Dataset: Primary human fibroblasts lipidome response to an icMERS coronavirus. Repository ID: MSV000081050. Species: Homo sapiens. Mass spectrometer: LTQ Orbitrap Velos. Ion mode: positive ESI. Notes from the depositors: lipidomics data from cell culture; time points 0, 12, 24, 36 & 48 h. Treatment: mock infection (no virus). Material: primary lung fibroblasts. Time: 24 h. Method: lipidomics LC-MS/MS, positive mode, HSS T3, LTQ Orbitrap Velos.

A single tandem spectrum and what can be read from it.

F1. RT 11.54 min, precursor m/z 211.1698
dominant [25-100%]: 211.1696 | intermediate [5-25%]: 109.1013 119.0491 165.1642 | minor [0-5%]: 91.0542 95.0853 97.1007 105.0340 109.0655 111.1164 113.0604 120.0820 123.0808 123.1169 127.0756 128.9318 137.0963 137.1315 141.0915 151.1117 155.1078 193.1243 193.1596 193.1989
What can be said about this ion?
C13H23O2+; most likely C13H22O2 as [M+H]+. No structure assigned. Estimated probability 0.95.
Fragment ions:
m/z 91.0542 C7H7+ loss of C6H16O2
m/z 95.0853 C7H11+ loss of C6H12O2
m/z 97.1007 C7H13+ loss of C6H10O2
m/z 109.0655 C7H9O+ loss of C6H14O
m/z 109.1013 C8H13+ loss of C5H10O2
m/z 111.1164 C8H15+ loss of C5H8O2
m/z 113.0604 C6H9O2+ loss of C7H14
m/z 123.0808 C8H11O+ loss of C5H12O
m/z 123.1169 C9H15+ loss of C4H8O2
m/z 127.0756 C7H11O2+ loss of C6H12
m/z 137.0963 C9H13O+ loss of C4H10O
m/z 141.0915 C8H13O2+ loss of C5H10
m/z 151.1117 C10H15O+ loss of C3H8O
m/z 155.1078 C9H15O2+ loss of C4H8
m/z 165.1642 C12H21+ loss of CH2O2
m/z 193.1596 C13H21O+ loss of H2O
m/z 211.1696 C13H23O2+ precursor
Candidates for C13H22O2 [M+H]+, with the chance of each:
2-heptyl-3,4-dimethyl-2H-furan-5-one, CCCCCCCC1OC(=O)C(C)=C1C: 10%
something else: 90%
